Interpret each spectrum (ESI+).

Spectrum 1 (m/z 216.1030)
130.0657;154(C9H8N+ (C4H6O2 lost)) 145.0241;18 158.0606;1000(C10H8NO+ (C3H6O lost)) 159.0684;24 175.0350;63 198.0923;10 216.1027;353(precursor)
Identity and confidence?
Ion C13H14NO2+, likely [M+H]+ of C13H13NO2; structure open. RT = 1.4 min

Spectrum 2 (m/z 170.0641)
85.0769;6 87.0274;8(C4H7S+ (C4H5NO lost)) 93.0707;21(C7H9+ (CH3NOS lost)) 96.0816;6 97.0115;8(C5H5S+ (C3H7NO lost)) 99.0271;113(C5H7S+ (C3H5NO lost)) 106.0659;23(C7H8N+ (CH4OS lost)) 107.0737;76(C7H9N+•) 110.0607;5 111.0812;115(C7H11O+ (CHNS lost)) 124.0218;9(C6H6NS+ (C2H6O lost)) 124.0764;30(C7H10NO+ (CH2S lost)) 126.0556;7 128.0712;7 128.1076;9 138.0376;6 139.0456;179(C7H9NS+•) 140.0534;193(C7H10NS+ (CH2O lost)) 142.0325;7 152.0172;65 152.0534;175(C8H10NS+ (H2O lost)) 170.0640;1000(precursor)
Which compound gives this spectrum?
Composition C8H12NOS+; not identified further. RT = 1.5 min

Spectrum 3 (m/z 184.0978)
79.0553;43(C6H7+) 81.0708;40 96.0816;14 97.0657;27 100.0763;11 107.0497;14 113.9644;20 114.9657;18 115.0874;51 124.0764;305(C7H10NO+ (C2H4O2 lost)) 125.0604;1000(C7H9O2+ (C2H5NO lost)) 131.9748;16 135.0922;20 136.0959;39 138.0916;18 142.0869;850(C7H12NO2+ (C2H2O lost)) 143.0344;203 143.0822;87 166.0870;56(C9H12NO2+ (H2O lost)) 166.1066;38 184.0977;213(precursor)
What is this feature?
Ion C9H14NO3+, likely [M+H]+ of C9H13NO3; structure open. RT = 1.6 min

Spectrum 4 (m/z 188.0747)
99.0271;23 107.0737;17 111.0811;27 129.1110;15 139.0454;26 140.0533;106(C7H10NS+ (CH4O2 lost)) 146.1378;18 152.0533;42(C8H10NS+ (2 H2O lost)) 170.0639;1000(C8H12NOS+ (H2O lost)) 188.0745;133(precursor)
Identity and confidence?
Composition C8H14NO2S+; not identified further. Class: Azoles. RT = 1.5 min

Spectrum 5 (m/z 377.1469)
175.0873;19 212.0238;26 228.0902;32 229.0981;210(C13H13N2O2+) 239.0828;28 257.0933;42(C14H13N2O3+) 260.0799;33 273.1114;36 274.1197;32 282.0884;75(C15H12N3O3+ (C2H9NO3 lost)) 299.0912;49 300.0990;118(C15H14N3O4+ (C2H7NO2 lost)) 331.0624;11 334.1411;60(C16H20N3O5+ (HNCO lost)) 360.1204;1000(C17H18N3O6+ (NH3 lost)) 377.1448;31(precursor)
Identity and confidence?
Composition C17H21N4O6+; not identified further. Class: Indoles and derivatives. RT = 1.4 min

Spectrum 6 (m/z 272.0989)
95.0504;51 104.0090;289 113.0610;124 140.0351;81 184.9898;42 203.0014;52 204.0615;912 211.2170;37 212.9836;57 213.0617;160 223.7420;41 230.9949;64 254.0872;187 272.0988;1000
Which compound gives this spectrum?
Unassigned. RT = 1.4 min

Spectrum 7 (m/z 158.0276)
84.0816;10 98.0608;12 98.9908;270(C4H3OS+ (C2H5NO lost)) 111.9691;16 112.0223;19 112.0763;17 116.0713;43 125.0035;21 130.0657;80 140.0170;1000(C6H6NOS+ (H2O lost)) 140.0707;27 158.0277;455(precursor)
What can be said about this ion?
Ion C6H8NO2S+, likely [M+H]+ of C6H7NO2S; structure open. RT = 1.5 min

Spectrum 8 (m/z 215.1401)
85.0405;244(C3H5N2O+) 85.0769;61(C4H9N2+) 86.0973;374(C5H12N+) 96.0452;37 101.0717;211(C4H9N2O+) 113.0717;248(C5H9N2O+) 114.0921;34 126.1283;43(C8H16N+ (C2H3NO3 lost)) 141.0664;711(C6H9N2O2+ (C4H10O lost)) 141.1027;647(C7H13N2O+ (C3H6O2 lost)) 141.1391;135(C8H17N2+ (C2H2O3 lost)) 142.1232;65(C8H16NO+ (C2H3NO2 lost)) 143.1184;37 152.1077;37 153.1028;69(C8H13N2O+ (C2H6O2 lost)) 169.1342;1000(C9H17N2O+ (CH2O2 lost)) 171.1134;37 174.0532;38 187.1448;232(C9H19N2O2+ (CO lost)) 197.1292;583(C10H17N2O2+ (H2O lost)) 205.0392;39 215.1399;535(precursor)
Annotation?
Ion C10H19N2O3+, likely [M+H]+ of C10H18N2O3; structure open. RT = 1.4 min.
Ranked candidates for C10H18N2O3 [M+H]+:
- CC(C)CC1NC(=O)C(C(C)O)NC1=O 19%
- 3-butan-2-yl-6-(1-hydroxyethyl)piperazine-2,5-dione, CCC(C)C1NC(=O)C(C(C)O)NC1=O (in silico) 5%
- not listed 76%

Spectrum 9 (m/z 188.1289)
76.0766;137(C3H10NO+) 85.0657;163(C5H9O+) 86.0610;12 95.0500;104(C6H7O+ (C3H11NO2 lost)) 113.0604;1000(C6H9O2+ (C3H9NO lost)) 114.0557;14 128.0714;11 156.0661;11 170.1185;22 171.1020;23 188.1291;44(precursor)
Which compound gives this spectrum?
Composition C9H18NO3+; not identified further. RT = 1.3 min

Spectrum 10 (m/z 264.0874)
99.0447;47(C5H7O2+) 117.0553;77(C5H9O3+) 136.0761;27(C8H10NO+) 148.0762;54(C9H10NO+) 164.0712;192(C9H10NO2+) 164.0923;50 176.0714;53(C10H10NO2+ (C3H4O3 lost)) 190.0506;80(C10H8NO3+ (C3H6O2 lost)) 190.0872;64(C11H12NO2+ (C2H2O3 lost)) 192.0663;318(C10H10NO3+ (C3H4O2 lost)) 193.0741;465(C10H11NO3+•) 204.0663;37(C11H10NO3+ (C2H4O2 lost)) 208.0611;47(C10H10NO4+ (C3H4O lost)) 212.0237;25 213.0281;47 218.0831;49(C12H12NO3+ (CH2O2 lost)) 222.0764;51(C11H12NO4+ (C2H2O lost)) 229.0723;26 236.0921;63(C12H14NO4+ (CO lost)) 246.0757;34 246.0999;28 264.0874;1000(precursor)
Which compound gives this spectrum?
C13H14NO5+ fits the precursor and fragments; [M+H]+ of C13H13NO5. Structure not assigned. RT = 1.4 min

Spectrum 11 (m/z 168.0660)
80.0504;110(C5H6N+ (C3H4O3 lost)) 81.0344;100(C5H5O+ (C3H5NO2 lost)) 83.0500;25 84.9606;42 100.0402;44(C4H6NO2+ (C4H4O lost)) 108.0452;533(C6H6NO+ (C2H4O2 lost)) 109.0292;76(C6H5O2+ (C2H5NO lost)) 110.0973;12 111.0812;18 122.0608;48(C7H8NO+ (CH2O2 lost)) 126.0556;1000(C6H8NO2+ (C2H2O lost)) 150.0556;41(C8H8NO2+ (H2O lost)) 150.0918;11 151.0508;30 168.0660;46(precursor)
Which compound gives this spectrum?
Composition C8H10NO3+; not identified further. RT = 1.3 min

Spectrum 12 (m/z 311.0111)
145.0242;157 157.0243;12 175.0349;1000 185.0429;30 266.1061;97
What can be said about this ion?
Unassigned. RT = 1.4 min

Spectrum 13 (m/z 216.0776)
81.0344;140(C5H5O+) 120.0565;8 121.0655;18(C8H9O+ (C3HN3O lost)) 130.0657;48(C9H8N+ (C2H2N2O2 lost)) 136.0511;15 142.1061;6 158.0607;308(C10H8NO+ (CH2N2O lost)) 159.0685;7 170.0719;16 170.1379;12 173.0836;5 186.0668;20(C10H8N3O+ (CH2O lost)) 198.0670;436(C11H8N3O+ (H2O lost)) 198.1313;10 199.0985;6 216.0777;1000(precursor)
Best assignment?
Ion C11H10N3O2+, likely [M+H]+ of C11H9N3O2; structure open. RT = 1.5 min.
Ranked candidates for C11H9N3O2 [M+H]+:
- Pirquinozol, O=c1[nH]c2ccccc2c2cc(CO)nn12 15%
- O=C(Nc1ccccc1O)c1cccnn1 (in silico) 4%
- N-(3-hydroxy-2-pyridinyl)pyridine-3-carboxamide, O=C(Nc1ncccc1O)c1cccnc1 3%
- not listed 78%

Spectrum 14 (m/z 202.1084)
85.0657;181(C5H9O+) 90.0559;36 95.0500;120(C6H7O+) 100.0767;11 113.0605;1000(C6H9O2+ (C3H7NO2 lost)) 124.0402;16 126.0016;11 132.9705;15 142.0869;10 166.0324;29 167.0707;12 184.0442;24 184.0977;28 187.0291;10 202.1078;24(precursor)
Which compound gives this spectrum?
Composition C9H16NO4+; not identified further. Class: Carboxylic acids and derivatives. RT = 1.4 min

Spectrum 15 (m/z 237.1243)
80.0503;13 82.0661;674(C5H8N+) 84.0816;20 90.9773;10 100.0765;294(C5H10NO+) 110.0607;31 127.0871;54(C6H11N2O+) 128.0713;21 138.0916;10 150.0556;28 150.0778;23 151.0831;29 163.1231;22 181.1343;16 191.1186;139(C11H15N2O+ (CH2O2 lost)) 205.0811;16 209.1292;1000(C11H17N2O2+ (CO lost)) 219.1132;14 237.1236;313(precursor)
Identity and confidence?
Composition C12H17N2O3+; not identified further. RT = 1.6 min

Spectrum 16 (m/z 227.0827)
84.9606;51 90.9775;369 125.0714;30 151.0732;27 156.0813;21 158.9646;33 163.0033;17 165.0890;73 166.0658;603(C12H8N+ (CH3NO2 lost)) 167.0733;101(C12H9N+•) 176.0604;20 181.0767;105(C12H9N2+ (CH2O2 lost)) 182.0846;518(C12H10N2+•) 183.0924;445(C12H11N2+ (CO2 lost)) 184.0765;42(C12H10NO+ (HNCO lost)) 185.0715;46(C11H9N2O+ (C2H2O lost)) 195.0774;26 196.0637;31 204.0555;36 209.0715;116(C13H9N2O+ (H2O lost)) 209.1296;26 227.0823;1000(precursor)
Best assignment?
Ion C13H11N2O2+, likely [M+H]+ of C13H10N2O2; structure open. Class: Indoles and derivatives. RT = 1.4 min.
Ranked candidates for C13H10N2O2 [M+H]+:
- 3,6-dihydroazepino[4,5-b]indole-9-carboxylic acid, O=C(O)c1ccc2[nH]c3c(c2c1)C=CNC=C3 14%
- Nc1ccc2[nH]c3ccc(C(=O)O)cc3c2c1 (in silico) 7%
- 7-amino-9H-carbazole-2-carboxylic acid, Nc1ccc2c(c1)[nH]c1cc(C(=O)O)ccc12 6%
- 1-amino-9H-carbazole-3-carboxylic acid, Nc1cc(C(=O)O)cc2c1[nH]c1ccccc12 5%
- not listed 68%

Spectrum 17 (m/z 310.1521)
87.0447;13 97.0292;56(C5H5O2+) 107.9769;10 109.0283;9 113.0603;18 115.0398;27 129.0553;29 164.0937;886(C7H10N5+) 233.0481;19 259.8861;10 266.9819;10 278.1257;188(C12H16N5O3+ (CH4O lost)) 290.1100;13 294.2139;10 310.1523;1000(precursor)
What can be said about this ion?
Composition C13H20N5O4+; not identified further. RT = 1.3 min

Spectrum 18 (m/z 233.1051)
76.0767;21 81.0455;29(C4H5N2+) 84.9606;60 86.0974;17 87.0453;19 102.9711;14 108.0564;587(C5H6N3+) 113.0604;95(C6H9O2+) 136.0511;70(C6H6N3O+ (C5H7NO lost)) 154.0616;124(C6H8N3O2+ (C5H5N lost)) 156.0667;12 172.0381;12 177.1141;49 187.0289;38 188.0823;25(C10H10N3O+ (CH3NO lost)) 188.1287;50 192.0638;42 205.0392;78 205.1092;397(C10H13N4O+ (CO lost)) 215.0938;79(C11H11N4O+ (H2O lost)) 223.0498;25 233.1048;1000(precursor)
Identity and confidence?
Ion C11H13N4O2+, likely [M+H]+ of C11H12N4O2; structure open. Class: Carboxylic acids and derivatives. RT = 1.2 min.
Ranked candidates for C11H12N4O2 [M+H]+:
- O=C1C(=Cc2cnc[nH]2)N=C(O)C2CCCN12 (in silico) 21%
- not listed 79%

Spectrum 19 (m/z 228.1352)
85.0405;79(C3H5N2O+) 96.0815;36 113.1080;83(C6H13N2+) 124.0762;12 141.1027;744(C7H13N2O+ (C3H5NO2 lost)) 155.1182;11 169.0977;142(C8H13N2O2+ (C2H5NO lost)) 211.1083;1000(C10H15N2O3+ (NH3 lost)) 228.1350;27(precursor)
Annotation?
Ion C10H18N3O3+, likely [M+H]+ of C10H17N3O3; structure open. Class: Carboxylic acids and derivatives. RT = 1.3 min.
Ranked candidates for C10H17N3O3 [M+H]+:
- Cordycedipeptide A, CCC(C)C1NC(=O)C(CC(N)=O)NC1=O 31%
- CC(C)CC1NC(=O)C(CC(N)=O)NC1=O 20%
- not listed 49%

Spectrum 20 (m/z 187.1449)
86.0973;597(C5H12N+) 115.0509;11 128.1076;809(C7H14NO+ from *CCCCCNC(C)=O) 145.1341;1000(C7H17N2O+ (C2H2O lost)) 169.1342;37 187.1448;294(precursor)
What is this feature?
[M+H]+ of C9H18N2O2: N-(5-acetamidopentyl)acetamide, CC(=O)NCCCCCNC(C)=O. RT = 1.5 min.
Ranked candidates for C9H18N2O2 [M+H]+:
- N-(5-acetamidopentyl)acetamide, CC(=O)NCCCCCNC(C)=O 100%
- not listed 0%

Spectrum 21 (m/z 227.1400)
84.0816;154(C5H10N+) 85.0656;18 90.9775;39 98.0607;12 102.0921;28 112.0764;18 125.0715;281(C6H9N2O+) 153.0665;24 154.0741;36 181.1341;86(C10H17N2O+ (CH2O2 lost)) 209.1292;1000(C11H17N2O2+ (H2O lost)) 227.1398;356(precursor)
Which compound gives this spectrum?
Ion C11H19N2O3+, likely [M+H]+ of C11H18N2O3; structure open. RT = 1.5 min

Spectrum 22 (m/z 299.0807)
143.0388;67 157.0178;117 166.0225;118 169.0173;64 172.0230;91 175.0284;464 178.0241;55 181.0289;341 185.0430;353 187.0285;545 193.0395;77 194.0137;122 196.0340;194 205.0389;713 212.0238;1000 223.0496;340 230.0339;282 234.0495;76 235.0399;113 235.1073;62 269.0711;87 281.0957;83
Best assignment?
No confident match or formula. RT = 1.4 min

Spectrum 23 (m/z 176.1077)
99.0448;14 118.0657;12(C8H8N+ (C3H6O lost)) 125.0031;6 130.0658;216(C9H8N+ (C2H6O lost)) 134.0719;14 148.0761;24(C9H10NO+ (C2H4 lost)) 158.0607;139 176.1075;1000(precursor)
Identity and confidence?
Composition C11H14NO+; not identified further. RT = 1.2 min

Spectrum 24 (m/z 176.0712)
99.0449;9 113.0605;14 116.0712;32 118.0658;20(C8H8N+ (C2H2O2 lost)) 125.0032;12 130.0657;441(C9H8N+ (CH2O2 lost)) 134.0718;11 134.0808;6 141.0547;6 144.0663;13 148.0763;57(C9H10NO+ (CO lost)) 148.1128;7 158.0607;271(C10H8NO+ (H2O lost)) 159.0662;17 176.0711;1000(precursor)
What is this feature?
Ion C10H10NO2+, likely [M+H]+ of C10H9NO2; structure open. RT = 1.2 min

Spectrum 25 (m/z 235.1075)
87.0447;21 87.0559;27 98.0609;18 107.0499;813(C7H7O+) 110.0720;31 112.0764;44(C6H10NO+) 119.0499;44(C8H7O+) 129.0666;297(C5H9N2O2+) 130.0866;41(C6H12NO2+) 136.0762;1000(C8H10NO+ (C4H5NO2 lost)) 147.0444;33 152.0468;62 162.0922;74(C10H12NO+ (C2H3NO2 lost)) 165.0961;19 170.9583;44 172.0980;33 173.0572;18 190.0871;54(C11H12NO2+ (CH3NO lost)) 207.1135;235(C11H15N2O2+ (CO lost)) 217.0992;38 217.1338;18 235.1085;503(precursor)
Best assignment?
Composition C12H15N2O3+; not identified further. Class: Carboxylic acids and derivatives. RT = 1.2 min

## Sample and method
Sample origin: Epicoccum nigrum
Mass spectrometer: Q Exactive
Preparation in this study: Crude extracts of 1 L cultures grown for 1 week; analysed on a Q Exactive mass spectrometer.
Sample metadata: setting: dark; material: crude extract of culture; time: 1 week; strain: cf0051
Dataset: Florida Citrus Strains crude extracts - 02212020
Tags: citrus
Accession: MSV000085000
